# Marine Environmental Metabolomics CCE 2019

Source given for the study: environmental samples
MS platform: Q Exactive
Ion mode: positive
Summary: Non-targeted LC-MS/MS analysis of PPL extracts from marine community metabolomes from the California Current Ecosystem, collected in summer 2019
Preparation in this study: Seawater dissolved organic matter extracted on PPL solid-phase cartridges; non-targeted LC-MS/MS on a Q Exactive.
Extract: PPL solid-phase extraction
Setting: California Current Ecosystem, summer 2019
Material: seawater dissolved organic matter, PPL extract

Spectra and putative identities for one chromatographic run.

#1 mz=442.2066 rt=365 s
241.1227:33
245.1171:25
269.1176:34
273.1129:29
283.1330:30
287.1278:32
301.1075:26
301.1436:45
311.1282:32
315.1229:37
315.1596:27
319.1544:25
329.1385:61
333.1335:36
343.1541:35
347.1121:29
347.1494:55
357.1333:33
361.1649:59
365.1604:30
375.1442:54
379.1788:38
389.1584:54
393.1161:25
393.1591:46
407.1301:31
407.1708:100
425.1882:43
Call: Ion C21H32NO9+, likely [M+NH4]+ of C21H28O9; structure open.
Fragment ions: m/z 241.1227 C16H17O2+ | m/z 245.1171 C15H17O3+ | m/z 283.1330 C18H19O3+ | m/z 301.1436 C18H21O4+ | m/z 311.1282 C19H19O4+ | m/z 315.1229 C18H19O5+ | m/z 315.1596 C19H23O4+ | m/z 319.1544 C18H23O5+ | m/z 329.1385 C19H21O5+ | m/z 333.1335 C18H21O6+ | m/z 343.1541 C20H23O5+ (loss of CH9NO4) | m/z 347.1494 C19H23O6+ (loss of C2H9NO3) | m/z 357.1333 C20H21O6+ (loss of CH11NO3) | m/z 361.1649 C20H25O6+ (loss of CH7NO3) | m/z 365.1604 C19H25O7+ (loss of C2H7NO2) | m/z 375.1442 C20H23O7+ (loss of CH9NO2) | m/z 407.1708 C21H27O8+ (loss of H2O + NH3)

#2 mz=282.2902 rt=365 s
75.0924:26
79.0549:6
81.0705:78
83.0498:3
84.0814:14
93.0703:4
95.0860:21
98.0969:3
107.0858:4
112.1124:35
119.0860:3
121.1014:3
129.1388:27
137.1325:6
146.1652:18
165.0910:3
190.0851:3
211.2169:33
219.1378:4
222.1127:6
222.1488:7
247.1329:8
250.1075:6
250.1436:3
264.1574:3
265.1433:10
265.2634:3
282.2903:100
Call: Ion C17H36N3+, likely [M+H]+ of C17H35N3; structure open.
Fragment ions: m/z 75.0924 C3H11N2+ | m/z 79.0549 C6H7+ | m/z 81.0705 C6H9+ | m/z 84.0814 C5H10N+ | m/z 93.0703 C7H9+ | m/z 95.0860 C7H11+ | m/z 98.0969 C6H12N+ | m/z 107.0858 C8H11+ | m/z 112.1124 C7H14N+ | m/z 119.0860 C9H11+ | m/z 129.1388 C7H17N2+ | m/z 137.1325 C10H17+ | m/z 146.1652 C7H20N3+ | m/z 211.2169 C13H27N2+ (loss of C4H9N) | m/z 282.2903 C17H36N3+ precursor
Structure candidates for C17H35N3 [M+H]+, most likely first: 8% CC(C)=CCCC(C)=CCNCCCNCCCCN (in silico) | 6% CC(C)=CCCC(C)=CCNCCCCNCCCN (in silico) | 86% other

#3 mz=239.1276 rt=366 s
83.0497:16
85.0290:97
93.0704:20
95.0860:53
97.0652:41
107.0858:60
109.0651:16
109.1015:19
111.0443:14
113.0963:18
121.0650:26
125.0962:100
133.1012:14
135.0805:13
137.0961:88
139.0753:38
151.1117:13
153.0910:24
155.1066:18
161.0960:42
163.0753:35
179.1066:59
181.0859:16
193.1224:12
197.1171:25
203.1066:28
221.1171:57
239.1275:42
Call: Ion formula C13H19O4+; adduct and structure open.
Fragment ions: m/z 83.0497 C5H7O+ | m/z 85.0290 C4H5O2+ | m/z 93.0704 C7H9+ | m/z 95.0860 C7H11+ | m/z 97.0652 C6H9O+ | m/z 107.0858 C8H11+ | m/z 109.0651 C7H9O+ | m/z 109.1015 C8H13+ | m/z 111.0443 C6H7O2+ | m/z 113.0963 C7H13O+ | m/z 121.0650 C8H9O+ | m/z 125.0962 C8H13O+ | m/z 135.0805 C9H11O+ | m/z 137.0961 C9H13O+ | m/z 139.0753 C8H11O2+ | m/z 151.1117 C10H15O+ (loss of C3H4O3) | m/z 153.0910 C9H13O2+ (loss of C4H6O2) | m/z 155.1066 C9H15O2+ (loss of C4H4O2) | m/z 161.0960 C11H13O+ (loss of C2H6O3) | m/z 163.0753 C10H11O2+ (loss of C3H8O2) | m/z 179.1066 C11H15O2+ (loss of C2H4O2) | m/z 181.0859 C10H13O3+ (loss of C3H6O) | m/z 193.1224 C12H17O2+ (loss of CH2O2) | m/z 197.1171 C11H17O3+ (loss of C2H2O) | m/z 203.1066 C13H15O2+ (loss of 2 H2O) | m/z 221.1171 C13H17O3+ (loss of H2O) | m/z 239.1275 C13H19O4+ precursor

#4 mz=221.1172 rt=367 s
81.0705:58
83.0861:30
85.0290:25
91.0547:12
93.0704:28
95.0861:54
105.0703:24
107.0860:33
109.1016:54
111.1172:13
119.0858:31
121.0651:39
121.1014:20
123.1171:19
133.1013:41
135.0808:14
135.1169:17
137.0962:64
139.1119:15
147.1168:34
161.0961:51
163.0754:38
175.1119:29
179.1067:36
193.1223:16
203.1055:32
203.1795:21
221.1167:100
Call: Ion formula C13H17O3+; adduct and structure open. Co-elutes with 3, which gives this ion as a fragment: possibly formed in the source.
Fragment ions: m/z 81.0705 C6H9+ | m/z 83.0861 C6H11+ | m/z 85.0290 C4H5O2+ | m/z 91.0547 C7H7+ | m/z 93.0704 C7H9+ | m/z 95.0861 C7H11+ | m/z 105.0703 C8H9+ | m/z 107.0860 C8H11+ | m/z 109.1016 C8H13+ | m/z 119.0858 C9H11+ | m/z 121.0651 C8H9O+ | m/z 123.1171 C9H15+ (loss of C4H2O3) | m/z 135.0808 C9H11O+ (loss of C4H6O2) | m/z 135.1169 C10H15+ (loss of C3H2O3) | m/z 137.0962 C9H13O+ (loss of C4H4O2) | m/z 139.1119 C9H15O+ (loss of C4H2O2) | m/z 147.1168 C11H15+ (loss of C2H2O3) | m/z 161.0961 C11H13O+ (loss of C2H4O2) | m/z 163.0754 C10H11O2+ (loss of C3H6O) | m/z 175.1119 C12H15O+ (loss of CH2O2) | m/z 179.1067 C11H15O2+ (loss of C2H2O) | m/z 193.1223 C12H17O2+ (loss of CO) | m/z 221.1167 C13H17O3+ precursor

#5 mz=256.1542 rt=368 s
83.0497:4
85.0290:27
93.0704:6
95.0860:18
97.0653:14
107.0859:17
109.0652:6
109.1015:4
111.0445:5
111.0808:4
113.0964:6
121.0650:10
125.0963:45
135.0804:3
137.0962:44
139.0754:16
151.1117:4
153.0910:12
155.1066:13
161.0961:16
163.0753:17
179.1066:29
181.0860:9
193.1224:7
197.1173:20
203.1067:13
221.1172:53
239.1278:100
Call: Ion C13H22NO4+, likely [M+NH4]+ of C13H18O4; structure open.
Fragment ions: m/z 83.0497 C5H7O+ | m/z 85.0290 C4H5O2+ | m/z 93.0704 C7H9+ | m/z 95.0860 C7H11+ | m/z 97.0653 C6H9O+ | m/z 107.0859 C8H11+ | m/z 109.0652 C7H9O+ | m/z 111.0445 C6H7O2+ | m/z 111.0808 C7H11O+ | m/z 113.0964 C7H13O+ | m/z 121.0650 C8H9O+ | m/z 125.0963 C8H13O+ | m/z 137.0962 C9H13O+ | m/z 139.0754 C8H11O2+ | m/z 151.1117 C10H15O+ | m/z 153.0910 C9H13O2+ | m/z 155.1066 C9H15O2+ | m/z 161.0961 C11H13O+ (loss of C2H9NO3) | m/z 163.0753 C10H11O2+ (loss of C3H11NO2) | m/z 179.1066 C11H15O2+ (loss of C2H7NO2) | m/z 181.0860 C10H13O3+ (loss of C3H9NO) | m/z 193.1224 C12H17O2+ (loss of CH5NO2) | m/z 197.1173 C11H17O3+ (loss of C2H5NO) | m/z 203.1067 C13H15O2+ (loss of 2 H2O + NH3) | m/z 221.1172 C13H17O3+ (loss of H2O + NH3) | m/z 239.1278 C13H19O4+ (loss of NH3)

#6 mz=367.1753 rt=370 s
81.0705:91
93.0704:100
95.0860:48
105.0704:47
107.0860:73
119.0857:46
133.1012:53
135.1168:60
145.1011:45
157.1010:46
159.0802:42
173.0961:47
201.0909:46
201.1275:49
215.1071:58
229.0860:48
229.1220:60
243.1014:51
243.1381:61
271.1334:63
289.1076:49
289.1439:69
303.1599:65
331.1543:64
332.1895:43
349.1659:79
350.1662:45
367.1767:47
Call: Ion C19H27O7+, likely [M+H]+ of C19H26O7; structure open.
Fragment ions: m/z 81.0705 C6H9+ | m/z 93.0704 C7H9+ | m/z 95.0860 C7H11+ | m/z 105.0704 C8H9+ | m/z 107.0860 C8H11+ | m/z 119.0857 C9H11+ | m/z 135.1168 C10H15+ | m/z 145.1011 C11H13+ | m/z 157.1010 C12H13+ | m/z 159.0802 C11H11O+ | m/z 173.0961 C12H13O+ | m/z 201.0909 C13H13O2+ | m/z 201.1275 C14H17O+ | m/z 215.1071 C14H15O2+ | m/z 229.1220 C15H17O2+ | m/z 243.1381 C16H19O2+ | m/z 271.1334 C17H19O3+ (loss of C2H8O4) | m/z 289.1076 C16H17O5+ (loss of C3H10O2) | m/z 289.1439 C17H21O4+ (loss of C2H6O3) | m/z 303.1599 C18H23O4+ (loss of CH2O2 + H2O) | m/z 331.1543 C19H23O5+ (loss of 2 H2O) | m/z 349.1659 C19H25O6+ (loss of H2O) | m/z 367.1767 C19H27O7+ precursor

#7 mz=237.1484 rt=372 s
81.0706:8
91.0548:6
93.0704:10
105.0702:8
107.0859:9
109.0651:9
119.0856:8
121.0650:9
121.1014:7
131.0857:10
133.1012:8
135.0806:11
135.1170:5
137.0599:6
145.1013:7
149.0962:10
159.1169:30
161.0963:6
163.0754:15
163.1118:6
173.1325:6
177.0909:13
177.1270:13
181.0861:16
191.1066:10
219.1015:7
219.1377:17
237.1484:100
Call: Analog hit: parthenolide | C=C1C(=O)OC2C1CCC(C)=CCCC1(C)OC21 | [M+H]+ | delta -12.0000 | -C. So [M+H]+ of C14H20O3. The scaffold is a hypothesis.
Fragment ions: m/z 81.0706 C6H9+ | m/z 91.0548 C7H7+ | m/z 93.0704 C7H9+ | m/z 105.0702 C8H9+ | m/z 107.0859 C8H11+ | m/z 109.0651 C7H9O+ | m/z 119.0856 C9H11+ | m/z 121.0650 C8H9O+ | m/z 131.0857 C10H11+ | m/z 135.0806 C9H11O+ | m/z 135.1170 C10H15+ | m/z 137.0599 C8H9O2+ | m/z 145.1013 C11H13+ (loss of C3H8O3) | m/z 149.0962 C10H13O+ (loss of C4H8O2) | m/z 159.1169 C12H15+ (loss of C2H6O3) | m/z 161.0963 C11H13O+ (loss of C3H8O2) | m/z 163.0754 C10H11O2+ (loss of C4H10O) | m/z 163.1118 C11H15O+ (loss of C3H6O2) | m/z 173.1325 C13H17+ (loss of CH2O2 + H2O) | m/z 177.0909 C11H13O2+ (loss of C3H8O) | m/z 177.1270 C12H17O+ (loss of C2H4O2) | m/z 191.1066 C12H15O2+ (loss of C2H6O) | m/z 219.1377 C14H19O2+ (loss of H2O) | m/z 237.1484 C14H21O3+ precursor

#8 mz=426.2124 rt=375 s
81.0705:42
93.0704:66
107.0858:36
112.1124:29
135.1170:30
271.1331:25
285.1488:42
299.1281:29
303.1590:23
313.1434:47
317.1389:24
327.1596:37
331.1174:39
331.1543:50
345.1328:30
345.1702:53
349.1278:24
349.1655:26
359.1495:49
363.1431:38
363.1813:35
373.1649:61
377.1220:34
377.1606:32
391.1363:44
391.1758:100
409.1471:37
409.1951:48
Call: Ion formula C21H32NO8+; adduct and structure open.
Fragment ions: m/z 81.0705 C6H9+ | m/z 93.0704 C7H9+ | m/z 107.0858 C8H11+ | m/z 135.1170 C10H15+ | m/z 285.1488 C18H21O3+ | m/z 299.1281 C18H19O4+ | m/z 313.1434 C19H21O4+ | m/z 317.1389 C18H21O5+ | m/z 327.1596 C20H23O4+ (loss of CH9NO4) | m/z 331.1543 C19H23O5+ (loss of C2H9NO3) | m/z 345.1702 C20H25O5+ (loss of CH7NO3) | m/z 349.1655 C19H25O6+ (loss of C2H7NO2) | m/z 359.1495 C20H23O6+ (loss of CH9NO2) | m/z 363.1813 C20H27O6+ (loss of CH5NO2) | m/z 373.1649 C21H25O6+ (loss of 2 H2O + NH3) | m/z 377.1606 C20H25O7+ (loss of CH7NO) | m/z 391.1758 C21H27O7+ (loss of H2O + NH3)

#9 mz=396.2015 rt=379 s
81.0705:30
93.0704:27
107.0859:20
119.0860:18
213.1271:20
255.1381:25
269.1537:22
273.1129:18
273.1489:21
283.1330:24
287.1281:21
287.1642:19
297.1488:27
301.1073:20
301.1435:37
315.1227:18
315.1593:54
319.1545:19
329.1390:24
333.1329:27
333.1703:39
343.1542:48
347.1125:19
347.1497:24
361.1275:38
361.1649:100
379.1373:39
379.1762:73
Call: Ion C20H30NO7+, likely [M+NH4]+ of C20H26O7; structure open.
Fragment ions: m/z 81.0705 C6H9+ | m/z 93.0704 C7H9+ | m/z 107.0859 C8H11+ | m/z 119.0860 C9H11+ | m/z 213.1271 C15H17O+ | m/z 255.1381 C17H19O2+ | m/z 269.1537 C18H21O2+ | m/z 273.1489 C17H21O3+ | m/z 283.1330 C18H19O3+ | m/z 287.1281 C17H19O4+ | m/z 287.1642 C18H23O3+ | m/z 297.1488 C19H21O3+ (loss of CH9NO4) | m/z 301.1073 C17H17O5+ (loss of C3H13NO2) | m/z 301.1435 C18H21O4+ (loss of C2H9NO3) | m/z 315.1227 C18H19O5+ (loss of C2H11NO2) | m/z 315.1593 C19H23O4+ (loss of CH7NO3) | m/z 319.1545 C18H23O5+ (loss of C2H7NO2) | m/z 329.1390 C19H21O5+ (loss of CH9NO2) | m/z 333.1703 C19H25O5+ (loss of CH5NO2) | m/z 343.1542 C20H23O5+ (loss of 2 H2O + NH3) | m/z 347.1497 C19H23O6+ (loss of CH7NO) | m/z 361.1649 C20H25O6+ (loss of H2O + NH3) | m/z 379.1762 C20H27O7+ (loss of NH3)

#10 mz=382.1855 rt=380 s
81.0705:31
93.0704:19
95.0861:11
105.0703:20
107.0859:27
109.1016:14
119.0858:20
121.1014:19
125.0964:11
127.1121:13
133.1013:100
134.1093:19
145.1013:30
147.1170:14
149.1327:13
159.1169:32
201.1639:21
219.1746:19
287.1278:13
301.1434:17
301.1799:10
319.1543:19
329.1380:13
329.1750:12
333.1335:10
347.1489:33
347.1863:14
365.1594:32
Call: Ion C19H28NO7+, likely [M+NH4]+ of C19H24O7; structure open.
Fragment ions: m/z 81.0705 C6H9+ | m/z 93.0704 C7H9+ | m/z 95.0861 C7H11+ | m/z 105.0703 C8H9+ | m/z 107.0859 C8H11+ | m/z 109.1016 C8H13+ | m/z 119.0858 C9H11+ | m/z 125.0964 C8H13O+ | m/z 127.1121 C8H15O+ | m/z 134.1093 C10H14+• | m/z 145.1013 C11H13+ | m/z 147.1170 C11H15+ | m/z 149.1327 C11H17+ | m/z 159.1169 C12H15+ | m/z 201.1639 C15H21+ | m/z 219.1746 C15H23O+ | m/z 287.1278 C17H19O4+ (loss of C2H9NO3) | m/z 301.1434 C18H21O4+ (loss of CH7NO3) | m/z 319.1543 C18H23O5+ (loss of CH5NO2) | m/z 333.1335 C18H21O6+ (loss of CH7NO)

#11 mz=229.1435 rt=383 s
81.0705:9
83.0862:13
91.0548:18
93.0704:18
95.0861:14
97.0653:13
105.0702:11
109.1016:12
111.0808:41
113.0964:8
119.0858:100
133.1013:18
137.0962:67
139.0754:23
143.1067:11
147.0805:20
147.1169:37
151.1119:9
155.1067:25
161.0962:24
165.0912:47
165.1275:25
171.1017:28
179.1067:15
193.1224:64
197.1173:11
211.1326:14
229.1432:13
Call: Ion C12H21O4+, likely [M+H]+ of C12H20O4; structure open.
Fragment ions: m/z 81.0705 C6H9+ | m/z 83.0862 C6H11+ | m/z 91.0548 C7H7+ | m/z 93.0704 C7H9+ | m/z 95.0861 C7H11+ | m/z 97.0653 C6H9O+ | m/z 105.0702 C8H9+ | m/z 109.1016 C8H13+ | m/z 111.0808 C7H11O+ | m/z 113.0964 C7H13O+ | m/z 119.0858 C9H11+ | m/z 137.0962 C9H13O+ (loss of C3H8O3) | m/z 139.0754 C8H11O2+ (loss of C4H10O2) | m/z 143.1067 C8H15O2+ (loss of C4H6O2) | m/z 147.0805 C10H11O+ (loss of C2H10O3) | m/z 147.1169 C11H15+ (loss of CH6O4) | m/z 151.1119 C10H15O+ (loss of C2H6O3) | m/z 155.1067 C9H15O2+ (loss of C3H6O2) | m/z 161.0962 C11H13O+ (loss of CH8O3) | m/z 165.0912 C10H13O2+ (loss of C2H8O2) | m/z 165.1275 C11H17O+ (loss of CH2O2 + H2O) | m/z 171.1017 C9H15O3+ (loss of C3H6O) | m/z 179.1067 C11H15O2+ (loss of CH6O2) | m/z 193.1224 C12H17O2+ (loss of 2 H2O) | m/z 197.1173 C11H17O3+ (loss of CH4O) | m/z 211.1326 C12H19O3+ (loss of H2O) | m/z 229.1432 C12H21O4+ precursor

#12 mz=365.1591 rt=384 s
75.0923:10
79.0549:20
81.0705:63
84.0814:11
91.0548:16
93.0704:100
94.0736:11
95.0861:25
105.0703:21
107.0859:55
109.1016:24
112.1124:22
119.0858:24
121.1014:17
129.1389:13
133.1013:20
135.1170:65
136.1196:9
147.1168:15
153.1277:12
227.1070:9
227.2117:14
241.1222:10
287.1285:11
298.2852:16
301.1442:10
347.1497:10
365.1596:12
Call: Level 4: C19H25O7+. Co-elutes with 10, which gives this ion as a fragment: possibly formed in the source.
Fragment ions: m/z 79.0549 C6H7+ | m/z 81.0705 C6H9+ | m/z 91.0548 C7H7+ | m/z 93.0704 C7H9+ | m/z 95.0861 C7H11+ | m/z 105.0703 C8H9+ | m/z 107.0859 C8H11+ | m/z 109.1016 C8H13+ | m/z 119.0858 C9H11+ | m/z 135.1170 C10H15+ | m/z 147.1168 C11H15+ | m/z 153.1277 C10H17O+ | m/z 227.1070 C15H15O2+ | m/z 241.1222 C16H17O2+ | m/z 287.1285 C17H19O4+ (loss of C2H6O3) | m/z 301.1442 C18H21O4+ (loss of CH2O2 + H2O) | m/z 347.1497 C19H23O6+ (loss of H2O) | m/z 365.1596 C19H25O7+ precursor

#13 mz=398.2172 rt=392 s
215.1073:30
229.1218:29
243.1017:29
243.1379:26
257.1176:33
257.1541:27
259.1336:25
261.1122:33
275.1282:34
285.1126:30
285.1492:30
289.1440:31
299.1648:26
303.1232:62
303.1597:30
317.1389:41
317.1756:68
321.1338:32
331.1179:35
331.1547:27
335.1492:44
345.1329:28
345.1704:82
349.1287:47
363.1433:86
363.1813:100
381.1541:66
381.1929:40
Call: Ion C20H32NO7+, likely [M+NH4]+ of C20H28O7; structure open.
Fragment ions: m/z 215.1073 C14H15O2+ | m/z 257.1541 C17H21O2+ | m/z 285.1126 C17H17O4+ | m/z 285.1492 C18H21O3+ | m/z 289.1440 C17H21O4+ | m/z 299.1648 C19H23O3+ (loss of CH9NO4) | m/z 303.1232 C17H19O5+ (loss of C3H13NO2) | m/z 303.1597 C18H23O4+ (loss of C2H9NO3) | m/z 317.1389 C18H21O5+ (loss of C2H11NO2) | m/z 317.1756 C19H25O4+ (loss of CH7NO3) | m/z 321.1338 C17H21O6+ (loss of C3H11NO) | m/z 331.1547 C19H23O5+ (loss of CH9NO2) | m/z 335.1492 C18H23O6+ (loss of C2H9NO) | m/z 345.1704 C20H25O5+ (loss of 2 H2O + NH3) | m/z 363.1813 C20H27O6+ (loss of H2O + NH3) | m/z 381.1929 C20H29O7+ (loss of NH3)

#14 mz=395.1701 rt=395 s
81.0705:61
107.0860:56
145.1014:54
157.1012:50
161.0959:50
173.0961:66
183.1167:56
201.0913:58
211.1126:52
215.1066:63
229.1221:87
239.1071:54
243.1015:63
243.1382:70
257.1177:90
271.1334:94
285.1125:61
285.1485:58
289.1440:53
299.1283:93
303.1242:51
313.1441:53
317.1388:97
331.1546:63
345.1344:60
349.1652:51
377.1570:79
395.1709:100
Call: Ion C20H27O8+, likely [M+H]+ of C20H26O8; structure open.
Fragment ions: m/z 81.0705 C6H9+ | m/z 107.0860 C8H11+ | m/z 145.1014 C11H13+ | m/z 157.1012 C12H13+ | m/z 161.0959 C11H13O+ | m/z 173.0961 C12H13O+ | m/z 183.1167 C14H15+ | m/z 201.0913 C13H13O2+ | m/z 211.1126 C15H15O+ | m/z 215.1066 C14H15O2+ | m/z 229.1221 C15H17O2+ | m/z 243.1015 C15H15O3+ | m/z 243.1382 C16H19O2+ | m/z 257.1177 C16H17O3+ | m/z 271.1334 C17H19O3+ | m/z 285.1125 C17H17O4+ | m/z 285.1485 C18H21O3+ | m/z 289.1440 C17H21O4+ | m/z 299.1283 C18H19O4+ (loss of C2H8O4) | m/z 303.1242 C17H19O5+ (loss of C3H8O3) | m/z 313.1441 C19H21O4+ (loss of CH6O4) | m/z 317.1388 C18H21O5+ (loss of C2H6O3) | m/z 331.1546 C19H23O5+ (loss of CH2O2 + H2O) | m/z 345.1344 C19H21O6+ (loss of CH6O2) | m/z 349.1652 C19H25O6+ (loss of CH2O2) | m/z 395.1709 C20H27O8+ precursor

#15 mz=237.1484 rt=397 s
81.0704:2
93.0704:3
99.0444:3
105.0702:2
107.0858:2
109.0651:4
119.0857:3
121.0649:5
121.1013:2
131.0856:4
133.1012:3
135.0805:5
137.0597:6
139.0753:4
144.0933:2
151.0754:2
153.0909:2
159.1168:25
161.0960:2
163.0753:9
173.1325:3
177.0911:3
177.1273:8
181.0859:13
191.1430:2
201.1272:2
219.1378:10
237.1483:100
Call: Ion C14H21O3+, likely [M+H]+ of C14H20O3; structure open.
Fragment ions: m/z 81.0704 C6H9+ | m/z 93.0704 C7H9+ | m/z 99.0444 C5H7O2+ | m/z 105.0702 C8H9+ | m/z 107.0858 C8H11+ | m/z 109.0651 C7H9O+ | m/z 119.0857 C9H11+ | m/z 121.0649 C8H9O+ | m/z 131.0856 C10H11+ | m/z 135.0805 C9H11O+ | m/z 137.0597 C8H9O2+ | m/z 139.0753 C8H11O2+ (loss of C6H10O) | m/z 151.0754 C9H11O2+ (loss of C5H10O) | m/z 153.0909 C9H13O2+ (loss of C5H8O) | m/z 159.1168 C12H15+ (loss of C2H6O3) | m/z 161.0960 C11H13O+ (loss of C3H8O2) | m/z 163.0753 C10H11O2+ (loss of C4H10O) | m/z 173.1325 C13H17+ (loss of CH2O2 + H2O) | m/z 177.0911 C11H13O2+ (loss of C3H8O) | m/z 177.1273 C12H17O+ (loss of C2H4O2) | m/z 181.0859 C10H13O3+ (loss of C4H8) | m/z 191.1430 C13H19O+ (loss of CH2O2) | m/z 201.1272 C14H17O+ (loss of 2 H2O) | m/z 219.1378 C14H19O2+ (loss of H2O) | m/z 237.1483 C14H21O3+ precursor

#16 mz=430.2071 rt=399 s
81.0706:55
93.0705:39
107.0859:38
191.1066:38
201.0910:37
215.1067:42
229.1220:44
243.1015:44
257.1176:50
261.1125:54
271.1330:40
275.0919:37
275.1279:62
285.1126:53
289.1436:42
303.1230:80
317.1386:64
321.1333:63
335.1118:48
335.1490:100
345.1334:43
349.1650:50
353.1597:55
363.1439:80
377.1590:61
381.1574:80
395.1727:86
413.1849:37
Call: Ion C20H32NO9+, likely [M+NH4]+ of C20H28O9; structure open.
Fragment ions: m/z 81.0706 C6H9+ | m/z 93.0705 C7H9+ | m/z 107.0859 C8H11+ | m/z 191.1066 C12H15O2+ | m/z 201.0910 C13H13O2+ | m/z 215.1067 C14H15O2+ | m/z 229.1220 C15H17O2+ | m/z 271.1330 C17H19O3+ | m/z 285.1126 C17H17O4+ | m/z 289.1436 C17H21O4+ | m/z 303.1230 C17H19O5+ | m/z 317.1386 C18H21O5+ | m/z 321.1333 C17H21O6+ | m/z 335.1490 C18H23O6+ (loss of C2H9NO3) | m/z 345.1334 C19H21O6+ (loss of CH11NO3) | m/z 349.1650 C19H25O6+ (loss of CH7NO3) | m/z 353.1597 C18H25O7+ (loss of C2H7NO2) | m/z 363.1439 C19H23O7+ (loss of CH9NO2)

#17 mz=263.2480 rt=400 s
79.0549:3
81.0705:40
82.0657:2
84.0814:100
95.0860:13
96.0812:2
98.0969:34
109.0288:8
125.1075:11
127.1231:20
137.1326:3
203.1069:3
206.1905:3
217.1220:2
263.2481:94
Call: Ion formula C17H31N2+; adduct and structure open.
Fragment ions: m/z 81.0705 C6H9+ | m/z 84.0814 C5H10N+ | m/z 95.0860 C7H11+ | m/z 98.0969 C6H12N+ | m/z 125.1075 C7H13N2+ | m/z 127.1231 C7H15N2+ | m/z 263.2481 C17H31N2+ precursor

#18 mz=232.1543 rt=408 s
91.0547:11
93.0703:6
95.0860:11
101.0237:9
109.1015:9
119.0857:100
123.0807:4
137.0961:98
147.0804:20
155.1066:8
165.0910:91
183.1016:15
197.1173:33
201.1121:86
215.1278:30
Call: Ion formula C11H22NO4+; adduct and structure open.
Fragment ions: m/z 91.0547 C7H7+ | m/z 93.0703 C7H9+ | m/z 95.0860 C7H11+ | m/z 101.0237 C4H5O3+ | m/z 109.1015 C8H13+ | m/z 119.0857 C9H11+ | m/z 137.0961 C9H13O+ (loss of C2H9NO3) | m/z 147.0804 C10H11O+ (loss of CH11NO3) | m/z 155.1066 C9H15O2+ (loss of C2H7NO2) | m/z 165.0910 C10H13O2+ (loss of CH9NO2) | m/z 183.1016 C10H15O3+ (loss of CH7NO) | m/z 197.1173 C11H17O3+ (loss of H2O + NH3) | m/z 201.1121 C10H17O4+ (loss of CH5N) | m/z 215.1278 C11H19O4+ (loss of NH3)

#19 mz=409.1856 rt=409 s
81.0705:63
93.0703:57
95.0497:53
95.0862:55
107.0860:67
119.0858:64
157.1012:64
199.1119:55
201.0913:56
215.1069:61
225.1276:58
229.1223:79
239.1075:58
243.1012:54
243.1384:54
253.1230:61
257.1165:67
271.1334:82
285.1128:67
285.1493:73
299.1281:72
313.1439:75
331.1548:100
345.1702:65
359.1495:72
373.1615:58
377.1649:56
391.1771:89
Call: Ion C21H29O8+, likely [M+H]+ of C21H28O8; structure open.
Fragment ions: m/z 81.0705 C6H9+ | m/z 93.0703 C7H9+ | m/z 95.0497 C6H7O+ | m/z 95.0862 C7H11+ | m/z 107.0860 C8H11+ | m/z 119.0858 C9H11+ | m/z 157.1012 C12H13+ | m/z 199.1119 C14H15O+ | m/z 201.0913 C13H13O2+ | m/z 215.1069 C14H15O2+ | m/z 225.1276 C16H17O+ | m/z 229.1223 C15H17O2+ | m/z 243.1384 C16H19O2+ | m/z 271.1334 C17H19O3+ | m/z 285.1493 C18H21O3+ | m/z 299.1281 C18H19O4+ | m/z 313.1439 C19H21O4+ (loss of C2H8O4) | m/z 331.1548 C19H23O5+ (loss of C2H6O3) | m/z 345.1702 C20H25O5+ (loss of CH2O2 + H2O) | m/z 359.1495 C20H23O6+ (loss of CH6O2) | m/z 391.1771 C21H27O7+ (loss of H2O)

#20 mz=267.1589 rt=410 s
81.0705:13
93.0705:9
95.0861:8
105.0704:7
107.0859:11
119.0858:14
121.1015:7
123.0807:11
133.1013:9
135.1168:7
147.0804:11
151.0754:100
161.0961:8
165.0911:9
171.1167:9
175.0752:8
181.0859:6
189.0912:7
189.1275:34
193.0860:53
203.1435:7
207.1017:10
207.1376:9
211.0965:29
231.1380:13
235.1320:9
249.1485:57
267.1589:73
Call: Ion formula C15H23O4+; adduct and structure open.
Fragment ions: m/z 81.0705 C6H9+ | m/z 93.0705 C7H9+ | m/z 95.0861 C7H11+ | m/z 105.0704 C8H9+ | m/z 107.0859 C8H11+ | m/z 119.0858 C9H11+ | m/z 123.0807 C8H11O+ | m/z 135.1168 C10H15+ | m/z 147.0804 C10H11O+ | m/z 151.0754 C9H11O2+ | m/z 161.0961 C11H13O+ | m/z 165.0911 C10H13O2+ | m/z 171.1167 C13H15+ (loss of C2H8O4) | m/z 181.0859 C10H13O3+ (loss of C5H10O) | m/z 189.0912 C12H13O2+ (loss of C3H10O2) | m/z 189.1275 C13H17O+ (loss of C2H6O3) | m/z 193.0860 C11H13O3+ (loss of C4H10O) | m/z 203.1435 C14H19O+ (loss of CH2O2 + H2O) | m/z 207.1017 C12H15O3+ (loss of C3H8O) | m/z 207.1376 C13H19O2+ (loss of C2H4O2) | m/z 211.0965 C11H15O4+ (loss of C4H8) | m/z 231.1380 C15H19O2+ (loss of 2 H2O) | m/z 249.1485 C15H21O3+ (loss of H2O) | m/z 267.1589 C15H23O4+ precursor

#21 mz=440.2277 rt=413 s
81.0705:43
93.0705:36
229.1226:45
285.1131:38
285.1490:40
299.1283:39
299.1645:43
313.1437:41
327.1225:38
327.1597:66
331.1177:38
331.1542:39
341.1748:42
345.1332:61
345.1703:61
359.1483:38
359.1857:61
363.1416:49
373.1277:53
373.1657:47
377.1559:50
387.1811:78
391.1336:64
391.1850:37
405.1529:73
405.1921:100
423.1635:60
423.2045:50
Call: Ion C22H34NO8+, likely [M+NH4]+ of C22H30O8; structure open.
Fragment ions: m/z 81.0705 C6H9+ | m/z 93.0705 C7H9+ | m/z 229.1226 C15H17O2+ | m/z 299.1645 C19H23O3+ | m/z 313.1437 C19H21O4+ | m/z 327.1597 C20H23O4+ | m/z 331.1542 C19H23O5+ | m/z 341.1748 C21H25O4+ (loss of CH9NO4) | m/z 345.1703 C20H25O5+ (loss of C2H9NO3) | m/z 359.1857 C21H27O5+ (loss of CH7NO3) | m/z 373.1657 C21H25O6+ (loss of CH9NO2) | m/z 387.1811 C22H27O6+ (loss of 2 H2O + NH3) | m/z 405.1921 C22H29O7+ (loss of H2O + NH3)

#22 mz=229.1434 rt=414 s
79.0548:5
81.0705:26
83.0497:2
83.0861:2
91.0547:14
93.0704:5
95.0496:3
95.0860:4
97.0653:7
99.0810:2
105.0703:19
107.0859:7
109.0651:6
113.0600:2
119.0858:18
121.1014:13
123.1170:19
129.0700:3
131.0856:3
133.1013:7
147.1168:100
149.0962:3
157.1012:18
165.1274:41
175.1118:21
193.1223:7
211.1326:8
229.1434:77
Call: [M+H]+ of C12H20O4. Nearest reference: FA 12:2;O2; the fit is partial. The places of the oxygens and of any double bond are not determined. Compound class: fatty acid.
Fragment ions: m/z 79.0548 C6H7+ | m/z 81.0705 C6H9+ | m/z 83.0497 C5H7O+ | m/z 83.0861 C6H11+ | m/z 91.0547 C7H7+ | m/z 93.0704 C7H9+ | m/z 95.0496 C6H7O+ | m/z 95.0860 C7H11+ | m/z 97.0653 C6H9O+ | m/z 99.0810 C6H11O+ | m/z 105.0703 C8H9+ | m/z 107.0859 C8H11+ | m/z 109.0651 C7H9O+ | m/z 113.0600 C6H9O2+ | m/z 119.0858 C9H11+ | m/z 123.1170 C9H15+ | m/z 129.0700 C10H9+ | m/z 147.1168 C11H15+ (loss of CH6O4) | m/z 157.1012 C12H13+ (loss of H8O4) | m/z 165.1274 C11H17O+ (loss of CH2O2 + H2O) | m/z 175.1118 C12H15O+ (loss of 3 H2O) | m/z 193.1223 C12H17O2+ (loss of 2 H2O) | m/z 229.1434 C12H21O4+ precursor
